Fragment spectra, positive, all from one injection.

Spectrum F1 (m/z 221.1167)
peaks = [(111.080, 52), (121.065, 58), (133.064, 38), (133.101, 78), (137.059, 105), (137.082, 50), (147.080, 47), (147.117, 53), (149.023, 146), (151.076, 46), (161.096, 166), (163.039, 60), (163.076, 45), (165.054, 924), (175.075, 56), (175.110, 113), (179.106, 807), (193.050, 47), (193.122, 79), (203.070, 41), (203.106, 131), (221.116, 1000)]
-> The ion is C13H17O3+. Estimated probability 1.00. Observed at 1605 s.
Assigned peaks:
111.080 = C7H11O+
121.065 = C8H9O+
133.064 = C9H9O+ (loss of C4H8O2)
133.101 = C10H13+ (loss of C3H4O3)
137.059 = C8H9O2+ (loss of C5H8O)
147.080 = C10H11O+ (loss of C3H6O2)
147.117 = C11H15+ (loss of C2H2O3)
149.023 = C8H5O3+ (loss of C5H12)
151.076 = C9H11O2+ (loss of C4H6O)
161.096 = C11H13O+ (loss of C2H4O2)
163.039 = C9H7O3+ (loss of C4H10)
163.076 = C10H11O2+ (loss of C3H6O)
165.054 = C9H9O3+ (loss of C4H8)
175.075 = C11H11O2+ (loss of C2H6O)
175.110 = C12H15O+ (loss of CH2O2)
179.106 = C11H15O2+ (loss of C2H2O)
193.122 = C12H17O2+ (loss of CO)
203.106 = C13H15O2+ (loss of H2O)
221.116 = C13H17O3+ (precursor)

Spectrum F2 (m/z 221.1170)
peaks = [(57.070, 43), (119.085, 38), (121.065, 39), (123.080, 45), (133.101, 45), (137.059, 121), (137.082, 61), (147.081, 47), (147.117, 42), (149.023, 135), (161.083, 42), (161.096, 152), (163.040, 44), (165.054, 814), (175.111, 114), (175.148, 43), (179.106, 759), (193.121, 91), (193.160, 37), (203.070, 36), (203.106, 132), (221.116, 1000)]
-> The ion is C13H17O3+. Estimated probability 1.00. Observed at 1603 s.
Assigned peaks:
57.070 = C4H9+
119.085 = C9H11+
121.065 = C8H9O+
123.080 = C8H11O+ (loss of C5H6O2)
133.101 = C10H13+ (loss of C3H4O3)
137.059 = C8H9O2+ (loss of C5H8O)
147.081 = C10H11O+ (loss of C3H6O2)
147.117 = C11H15+ (loss of C2H2O3)
149.023 = C8H5O3+ (loss of C5H12)
161.096 = C11H13O+ (loss of C2H4O2)
163.040 = C9H7O3+ (loss of C4H10)
165.054 = C9H9O3+ (loss of C4H8)
175.111 = C12H15O+ (loss of CH2O2)
179.106 = C11H15O2+ (loss of C2H2O)
193.121 = C12H17O2+ (loss of CO)
203.106 = C13H15O2+ (loss of H2O)
221.116 = C13H17O3+ (precursor)

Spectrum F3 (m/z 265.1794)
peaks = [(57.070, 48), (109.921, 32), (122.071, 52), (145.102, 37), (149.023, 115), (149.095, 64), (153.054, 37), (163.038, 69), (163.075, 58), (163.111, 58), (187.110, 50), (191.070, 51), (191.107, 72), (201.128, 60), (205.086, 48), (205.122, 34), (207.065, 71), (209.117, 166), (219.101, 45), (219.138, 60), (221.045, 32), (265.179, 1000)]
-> The ion is C16H25O3+. Estimated probability 0.92. Observed at 1597 s.
Assigned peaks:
57.070 = C4H9+
145.102 = C11H13+
149.095 = C10H13O+
153.054 = C8H9O3+
163.075 = C10H11O2+
163.111 = C11H15O+
191.107 = C12H15O2+ (loss of C4H10O)
201.128 = C14H17O+ (loss of C2H8O2)
205.122 = C13H17O2+ (loss of C3H8O)
209.117 = C12H17O3+ (loss of C4H8)
219.138 = C14H19O2+ (loss of C2H6O)
265.179 = C16H25O3+ (precursor)

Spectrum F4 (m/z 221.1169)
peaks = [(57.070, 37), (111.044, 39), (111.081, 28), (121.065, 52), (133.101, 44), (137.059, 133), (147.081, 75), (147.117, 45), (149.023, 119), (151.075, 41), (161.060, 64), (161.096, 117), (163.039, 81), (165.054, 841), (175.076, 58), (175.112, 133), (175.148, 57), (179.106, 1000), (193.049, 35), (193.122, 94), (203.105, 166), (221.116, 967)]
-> The ion is C13H17O3+. Estimated probability 1.00. Observed at 1613 s.
Assigned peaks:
121.065 = C8H9O+
133.101 = C10H13+ (loss of C3H4O3)
137.059 = C8H9O2+ (loss of C5H8O)
147.081 = C10H11O+ (loss of C3H6O2)
147.117 = C11H15+ (loss of C2H2O3)
149.023 = C8H5O3+ (loss of C5H12)
151.075 = C9H11O2+ (loss of C4H6O)
161.060 = C10H9O2+ (loss of C3H8O)
161.096 = C11H13O+ (loss of C2H4O2)
163.039 = C9H7O3+ (loss of C4H10)
165.054 = C9H9O3+ (loss of C4H8)
175.076 = C11H11O2+ (loss of C2H6O)
175.112 = C12H15O+ (loss of CH2O2)
179.106 = C11H15O2+ (loss of C2H2O)
193.122 = C12H17O2+ (loss of CO)
203.105 = C13H15O2+ (loss of H2O)
221.116 = C13H17O3+ (precursor)

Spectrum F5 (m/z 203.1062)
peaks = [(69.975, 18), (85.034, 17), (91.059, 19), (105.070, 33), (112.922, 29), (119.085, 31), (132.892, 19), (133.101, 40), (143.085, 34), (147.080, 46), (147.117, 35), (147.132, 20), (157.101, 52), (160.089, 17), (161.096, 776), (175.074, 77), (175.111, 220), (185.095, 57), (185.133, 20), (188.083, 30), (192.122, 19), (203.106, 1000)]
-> The ion is C13H15O2+. Estimated probability 1.00. Observed at 1607 s.
Assigned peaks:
105.070 = C8H9+ (loss of C5H6O2)
133.101 = C10H13+ (loss of C3H2O2)
143.085 = C11H11+ (loss of C2H4O2)
147.080 = C10H11O+ (loss of C3H4O)
147.117 = C11H15+ (loss of C2O2)
157.101 = C12H13+ (loss of CH2O2)
161.096 = C11H13O+ (loss of C2H2O)
175.074 = C11H11O2+ (loss of C2H4)
175.111 = C12H15O+ (loss of CO)
185.095 = C13H13O+ (loss of H2O)
203.106 = C13H15O2+ (precursor)

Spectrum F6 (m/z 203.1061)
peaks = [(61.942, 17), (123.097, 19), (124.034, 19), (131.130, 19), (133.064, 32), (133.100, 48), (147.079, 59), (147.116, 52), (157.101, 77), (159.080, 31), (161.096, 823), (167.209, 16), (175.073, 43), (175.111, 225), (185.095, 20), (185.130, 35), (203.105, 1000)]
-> The ion is C13H15O2+. Estimated probability 1.00. Observed at 1608 s.
Assigned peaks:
133.100 = C10H13+ (loss of C3H2O2)
147.116 = C11H15+ (loss of C2O2)
157.101 = C12H13+ (loss of CH2O2)
161.096 = C11H13O+ (loss of C2H2O)
175.111 = C12H15O+ (loss of CO)
203.105 = C13H15O2+ (precursor)

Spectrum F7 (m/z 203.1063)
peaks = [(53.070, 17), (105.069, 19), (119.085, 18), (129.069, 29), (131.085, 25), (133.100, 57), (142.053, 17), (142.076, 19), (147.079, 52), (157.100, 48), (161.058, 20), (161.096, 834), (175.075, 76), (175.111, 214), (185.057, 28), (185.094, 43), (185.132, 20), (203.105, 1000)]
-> The ion is C13H15O2+. Estimated probability 1.00. Observed at 1598 s.
Assigned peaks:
147.079 = C10H11O+ (loss of C3H4O)
161.096 = C11H13O+ (loss of C2H2O)
175.075 = C11H11O2+ (loss of C2H4)
175.111 = C12H15O+ (loss of CO)
203.105 = C13H15O2+ (precursor)

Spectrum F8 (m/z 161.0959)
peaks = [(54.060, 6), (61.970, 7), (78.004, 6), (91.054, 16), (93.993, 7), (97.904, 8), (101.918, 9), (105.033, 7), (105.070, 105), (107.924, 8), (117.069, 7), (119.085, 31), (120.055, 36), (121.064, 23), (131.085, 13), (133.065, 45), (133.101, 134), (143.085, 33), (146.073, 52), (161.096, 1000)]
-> The ion is C11H13O+. May be an in-source fragment. Estimated probability 1.00. Observed at 1612 s.
Assigned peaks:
91.054 = C7H7+ (loss of C4H6O)
105.033 = C7H5O+ (loss of C4H8)
105.070 = C8H9+ (loss of C3H4O)
117.069 = C9H9+ (loss of C2H4O)
119.085 = C9H11+ (loss of C2H2O)
121.064 = C8H9O+ (loss of C3H4)
131.085 = C10H11+ (loss of CH2O)
133.065 = C9H9O+ (loss of C2H4)
133.101 = C10H13+ (loss of CO)
143.085 = C11H11+ (loss of H2O)
146.073 = C10H10O+•
161.096 = C11H13O+ (precursor)

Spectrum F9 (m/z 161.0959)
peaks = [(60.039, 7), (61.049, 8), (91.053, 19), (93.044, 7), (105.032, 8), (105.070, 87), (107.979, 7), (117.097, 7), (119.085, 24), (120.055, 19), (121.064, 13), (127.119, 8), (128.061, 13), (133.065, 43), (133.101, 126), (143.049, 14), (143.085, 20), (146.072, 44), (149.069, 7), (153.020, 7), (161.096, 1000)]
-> The ion is C11H13O+. May be an in-source fragment. Estimated probability 1.00. Observed at 1621 s.
Assigned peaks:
91.053 = C7H7+ (loss of C4H6O)
105.032 = C7H5O+ (loss of C4H8)
105.070 = C8H9+ (loss of C3H4O)
119.085 = C9H11+ (loss of C2H2O)
121.064 = C8H9O+ (loss of C3H4)
128.061 = C10H8+•
133.065 = C9H9O+ (loss of C2H4)
133.101 = C10H13+ (loss of CO)
143.085 = C11H11+ (loss of H2O)
146.072 = C10H10O+•
161.096 = C11H13O+ (precursor)

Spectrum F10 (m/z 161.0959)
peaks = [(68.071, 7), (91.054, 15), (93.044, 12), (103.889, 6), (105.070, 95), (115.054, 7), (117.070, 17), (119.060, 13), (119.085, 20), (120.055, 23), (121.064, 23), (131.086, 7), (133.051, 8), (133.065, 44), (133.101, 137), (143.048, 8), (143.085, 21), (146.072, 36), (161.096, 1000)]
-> The ion is C11H13O+. May be an in-source fragment. Estimated probability 1.00. Observed at 1602 s.
Assigned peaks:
91.054 = C7H7+ (loss of C4H6O)
105.070 = C8H9+ (loss of C3H4O)
115.054 = C9H7+ (loss of C2H6O)
117.070 = C9H9+ (loss of C2H4O)
119.085 = C9H11+ (loss of C2H2O)
121.064 = C8H9O+ (loss of C3H4)
131.086 = C10H11+ (loss of CH2O)
133.065 = C9H9O+ (loss of C2H4)
133.101 = C10H13+ (loss of CO)
143.085 = C11H11+ (loss of H2O)
146.072 = C10H10O+•
161.096 = C11H13O+ (precursor)

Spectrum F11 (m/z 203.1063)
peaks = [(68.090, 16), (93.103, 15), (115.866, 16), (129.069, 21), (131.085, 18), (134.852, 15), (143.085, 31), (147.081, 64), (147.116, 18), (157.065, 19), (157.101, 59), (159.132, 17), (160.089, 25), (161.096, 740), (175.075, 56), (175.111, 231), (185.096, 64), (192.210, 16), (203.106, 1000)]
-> The ion is C13H15O2+. Estimated probability 1.00. Observed at 1597 s.
Assigned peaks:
143.085 = C11H11+ (loss of C2H4O2)
147.081 = C10H11O+ (loss of C3H4O)
157.101 = C12H13+ (loss of CH2O2)
161.096 = C11H13O+ (loss of C2H2O)
175.075 = C11H11O2+ (loss of C2H4)
175.111 = C12H15O+ (loss of CO)
185.096 = C13H13O+ (loss of H2O)
203.106 = C13H15O2+ (precursor)

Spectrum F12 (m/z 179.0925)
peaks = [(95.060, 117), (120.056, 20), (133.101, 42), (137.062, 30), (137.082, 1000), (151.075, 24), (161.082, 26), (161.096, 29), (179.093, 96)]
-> The ion is C8H11N4O+. Estimated probability 1.00. Observed at 1620 s.
Assigned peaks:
95.060 = C5H7N2+ (loss of C3H4N2O)
137.082 = C6H9N4+ (loss of C2H2O)
179.093 = C8H11N4O+ (precursor)

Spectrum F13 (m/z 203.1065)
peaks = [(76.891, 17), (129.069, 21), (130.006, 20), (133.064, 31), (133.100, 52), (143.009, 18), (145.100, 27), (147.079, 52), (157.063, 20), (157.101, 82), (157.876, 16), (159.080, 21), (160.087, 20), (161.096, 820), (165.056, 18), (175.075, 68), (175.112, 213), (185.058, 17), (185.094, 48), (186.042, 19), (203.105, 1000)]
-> The ion is C13H15O2+. Estimated probability 1.00. Observed at 1617 s.
Assigned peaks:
133.100 = C10H13+ (loss of C3H2O2)
147.079 = C10H11O+ (loss of C3H4O)
157.101 = C12H13+ (loss of CH2O2)
161.096 = C11H13O+ (loss of C2H2O)
175.075 = C11H11O2+ (loss of C2H4)
175.112 = C12H15O+ (loss of CO)
203.105 = C13H15O2+ (precursor)

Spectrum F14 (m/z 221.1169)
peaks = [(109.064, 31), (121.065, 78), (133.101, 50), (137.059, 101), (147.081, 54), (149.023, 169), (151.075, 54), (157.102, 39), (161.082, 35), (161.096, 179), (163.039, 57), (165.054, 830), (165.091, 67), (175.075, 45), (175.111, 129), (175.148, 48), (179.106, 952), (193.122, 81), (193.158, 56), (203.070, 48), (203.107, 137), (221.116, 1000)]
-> The ion is C13H17O3+. Estimated probability 1.00. Observed at 1615 s.
Assigned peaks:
121.065 = C8H9O+
133.101 = C10H13+ (loss of C3H4O3)
137.059 = C8H9O2+ (loss of C5H8O)
147.081 = C10H11O+ (loss of C3H6O2)
149.023 = C8H5O3+ (loss of C5H12)
151.075 = C9H11O2+ (loss of C4H6O)
157.102 = C12H13+ (loss of CH2O2 + H2O)
161.096 = C11H13O+ (loss of C2H4O2)
163.039 = C9H7O3+ (loss of C4H10)
165.054 = C9H9O3+ (loss of C4H8)
165.091 = C10H13O2+ (loss of C3H4O)
175.075 = C11H11O2+ (loss of C2H6O)
175.111 = C12H15O+ (loss of CH2O2)
179.106 = C11H15O2+ (loss of C2H2O)
193.122 = C12H17O2+ (loss of CO)
203.107 = C13H15O2+ (loss of H2O)
221.116 = C13H17O3+ (precursor)

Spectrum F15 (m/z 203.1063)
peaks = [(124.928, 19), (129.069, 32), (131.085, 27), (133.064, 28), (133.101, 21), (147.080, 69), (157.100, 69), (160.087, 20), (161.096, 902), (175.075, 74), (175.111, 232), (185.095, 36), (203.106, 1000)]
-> The ion is C13H15O2+. Estimated probability 1.00. Observed at 1618 s.
Assigned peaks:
147.080 = C10H11O+ (loss of C3H4O)
157.100 = C12H13+ (loss of CH2O2)
161.096 = C11H13O+ (loss of C2H2O)
175.075 = C11H11O2+ (loss of C2H4)
175.111 = C12H15O+ (loss of CO)
185.095 = C13H13O+ (loss of H2O)
203.106 = C13H15O2+ (precursor)

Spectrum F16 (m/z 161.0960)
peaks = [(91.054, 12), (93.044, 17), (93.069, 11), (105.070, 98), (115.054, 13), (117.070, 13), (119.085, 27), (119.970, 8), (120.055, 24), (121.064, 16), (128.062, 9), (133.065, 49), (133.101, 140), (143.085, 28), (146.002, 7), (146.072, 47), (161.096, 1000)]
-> The ion is C11H13O+. May be an in-source fragment. Estimated probability 1.00. Observed at 1601 s.
Assigned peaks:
91.054 = C7H7+ (loss of C4H6O)
93.069 = C7H9+ (loss of C4H4O)
105.070 = C8H9+ (loss of C3H4O)
115.054 = C9H7+ (loss of C2H6O)
117.070 = C9H9+ (loss of C2H4O)
119.085 = C9H11+ (loss of C2H2O)
121.064 = C8H9O+ (loss of C3H4)
133.065 = C9H9O+ (loss of C2H4)
133.101 = C10H13+ (loss of CO)
143.085 = C11H11+ (loss of H2O)
146.072 = C10H10O+•
161.096 = C11H13O+ (precursor)

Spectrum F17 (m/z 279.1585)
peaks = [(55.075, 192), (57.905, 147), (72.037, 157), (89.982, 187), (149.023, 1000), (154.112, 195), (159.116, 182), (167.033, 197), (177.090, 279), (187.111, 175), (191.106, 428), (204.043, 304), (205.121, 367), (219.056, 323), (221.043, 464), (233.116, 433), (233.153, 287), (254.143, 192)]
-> The ion is C16H23O4+. Estimated probability 0.99. Observed at 1605 s.
Assigned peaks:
149.023 = C8H5O3+
159.116 = C12H15+
167.033 = C8H7O4+
177.090 = C11H13O2+
187.111 = C13H15O+ (loss of C3H8O3)
191.106 = C12H15O2+ (loss of C4H8O2)
205.121 = C13H17O2+ (loss of C3H6O2)
233.116 = C14H17O3+ (loss of C2H6O)
233.153 = C15H21O2+ (loss of CH2O2)
Ranked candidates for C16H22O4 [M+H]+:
Octyl hydrogen phthalate, CCCCCCCCOC(=O)c1ccccc1C(=O)O 5%
Diisobutyl phthalate, CC(C)COC(=O)c1ccccc1C(=O)OCC(C)C 5%
2-Methyl butyl propyl phthalate, CCCOC(=O)c1ccccc1C(=O)OCC(C)CC 4%
something else 86%

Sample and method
Source given for the study: environmental samples
Acquired on: Q Exactive
Preparation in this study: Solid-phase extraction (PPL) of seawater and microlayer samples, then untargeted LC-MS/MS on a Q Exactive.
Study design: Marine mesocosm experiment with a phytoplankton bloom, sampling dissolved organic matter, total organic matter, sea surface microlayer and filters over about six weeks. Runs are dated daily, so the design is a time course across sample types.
Material: dissolved organic matter
Extract: solid-phase extraction (PPL)
Setting: seaspray mesocosm
Dataset: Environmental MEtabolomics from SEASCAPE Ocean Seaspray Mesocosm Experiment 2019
